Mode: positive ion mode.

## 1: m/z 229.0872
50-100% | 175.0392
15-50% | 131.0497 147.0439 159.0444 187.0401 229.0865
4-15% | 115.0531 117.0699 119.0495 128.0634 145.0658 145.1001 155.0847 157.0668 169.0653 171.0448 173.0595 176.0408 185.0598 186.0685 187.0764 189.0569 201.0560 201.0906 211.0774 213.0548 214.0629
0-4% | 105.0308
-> Ion C14H13O3+, likely [M+H]+ of C14H12O3; structure open. Confidence 0.96. Eluted at 5.4 min.
Peak formulas, by exact mass: 229.0865: C14H13O3+ precursor; 213.0548: C13H9O3+ (loss of CH4); 211.0774: C14H11O2+ (loss of H2O); 201.0906: C13H13O2+ (loss of CO); 201.0560: C12H9O3+ (loss of C2H4); 189.0569: C11H9O3+ (loss of C3H4); 187.0764: C12H11O2+ (loss of C2H2O); 187.0401: C11H7O3+ (loss of C3H6); 185.0598: C12H9O2+ (loss of C2H4O); 175.0392: C10H7O3+ (loss of C4H6); 173.0595: C11H9O2+ (loss of C3H4O); 171.0448: C11H7O2+ (loss of C3H6O); 169.0653: C12H9O+ (loss of C2H4O2); 159.0444: C10H7O2+ (loss of C4H6O); 157.0668: C11H9O+ (loss of C3H4O2); 155.0847: C12H11+ (loss of C2H2O3); 147.0439: C9H7O2+ (loss of C5H6O); 145.1001: C11H13+ (loss of C3O3); 145.0658: C10H9O+ (loss of C4H4O2); 131.0497: C9H7O+ (loss of C5H6O2); 119.0495: C8H7O+; 117.0699: C9H9+; 115.0531: C9H7+
Possible structures for C14H12O3 [M+H]+ (probability): Seselin, CC1(C)C=Cc2c(ccc3ccc(=O)oc23)O1 0.19; Xanthyletin, CC1(C)C=Cc2cc3ccc(=O)oc3cc2O1 0.11; not listed 0.70

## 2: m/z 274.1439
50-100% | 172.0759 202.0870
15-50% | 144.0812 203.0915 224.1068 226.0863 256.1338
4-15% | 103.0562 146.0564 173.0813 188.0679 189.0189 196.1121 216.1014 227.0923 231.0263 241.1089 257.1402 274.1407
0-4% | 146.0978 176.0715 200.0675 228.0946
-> Ion C16H20NO3+, likely [M+H]+ of C16H19NO3; structure open. Confidence 0.93. Eluted at 2.8 min.
Peak formulas, by exact mass: 256.1338: C16H18NO2+ (loss of H2O); 226.0863: C14H12NO2+ (loss of C2H8O); 224.1068: C15H14NO+ (loss of CH6O2); 216.1014: C13H14NO2+ (loss of C3H6O); 202.0870: C12H12NO2+ (loss of C4H8O); 196.1121: C14H14N+ (loss of C2H6O3); 172.0759: C11H10NO+; 144.0812: C10H10N+; 103.0562: C8H7+
Possible structures (probability): COc1c(CC2OC2(C)C)c(=O)n(C)c2ccccc12 as [M+H]+ 0.14; Edulinine, COc1c(CC(O)C(C)(C)O)c(=O)n(C)c2ccccc12 as [M+H-H2O]+ 0.11; Orijanone, COc1c(CC(=O)C(C)C)c(=O)n(C)c2ccccc12 as [M+H]+ 0.11; COc1c2c(nc3c(C)cccc13)OC(C(C)(C)O)C2 as [M+H]+ (in silico) 0.06; not listed 0.58

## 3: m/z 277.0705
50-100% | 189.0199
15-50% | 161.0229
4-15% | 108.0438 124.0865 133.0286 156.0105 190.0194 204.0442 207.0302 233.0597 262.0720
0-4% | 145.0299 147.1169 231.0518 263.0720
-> Ion C14H13O6+, likely [M+H]+ of C14H12O6; structure open. Confidence 0.95. Eluted at 3.0 min.
Peak formulas, by exact mass: 207.0302: C10H7O5+ (loss of C4H6O); 161.0229: C9H5O3+; 133.0286: C8H5O2+
Possible structures for C14H12O6 [M+H]+ (probability): CCOC(=O)c1cc2ccc(OC(C)=O)cc2oc1=O 0.16; 7-(2-methylpropanoyloxy)-2-oxochromene-6-carboxylic acid, CC(C)C(=O)Oc1cc2oc(=O)ccc2cc1C(=O)O 0.07; CCOC(=O)c1cc2ccc(=O)oc2cc1OC(C)=O (in silico) 0.04; not listed 0.73

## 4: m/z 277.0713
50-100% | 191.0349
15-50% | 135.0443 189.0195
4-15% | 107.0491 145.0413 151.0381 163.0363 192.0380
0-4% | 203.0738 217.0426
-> Ion formula C14H13O6+; adduct and structure open. Confidence 0.98. Eluted at 3.6 min.
Peak formulas, by exact mass: 191.0349: C10H7O4+ (loss of C4H6O2); 151.0381: C8H7O3+; 135.0443: C8H7O2+; 107.0491: C7H7O+

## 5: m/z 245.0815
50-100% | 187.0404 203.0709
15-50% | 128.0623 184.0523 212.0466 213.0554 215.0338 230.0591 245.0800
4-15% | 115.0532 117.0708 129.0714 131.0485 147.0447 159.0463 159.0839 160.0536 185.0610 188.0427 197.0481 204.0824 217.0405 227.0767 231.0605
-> Ion C14H13O4+, likely [M+H]+ of C14H12O4; structure open. Confidence 0.95. Eluted at 4.3 min.
Peak formulas, by exact mass: 245.0800: C14H13O4+ precursor; 215.0338: C12H7O4+ (loss of C2H6); 213.0554: C13H9O3+ (loss of CH4O); 203.0709: C12H11O3+ (loss of C2H2O); 187.0404: C11H7O3+ (loss of C3H6O); 185.0610: C12H9O2+ (loss of C2H4O2); 147.0447: C9H7O2+ (loss of C5H6O2); 131.0485: C9H7O+; 129.0714: C10H9+; 117.0708: C9H9+; 115.0532: C9H7+
Possible structures for C14H12O4 [M+H]+ (probability): 7-methoxy-8-[(E)-3-oxobut-1-enyl]chromen-2-one, COc1ccc2ccc(=O)oc2c1C=CC(C)=O 0.12; Suberenone, COc1cc2oc(=O)ccc2cc1C=CC(C)=O 0.07; not listed 0.81

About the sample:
Organism or sample type: Homo sapiens
Instrument: maXis
Preparation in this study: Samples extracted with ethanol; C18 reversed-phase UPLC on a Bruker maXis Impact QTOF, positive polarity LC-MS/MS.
Method: C18 RP-UPLC maXis Impact positive mode
Clinical group: healthy late preterm infant
Material: skin swab
Repository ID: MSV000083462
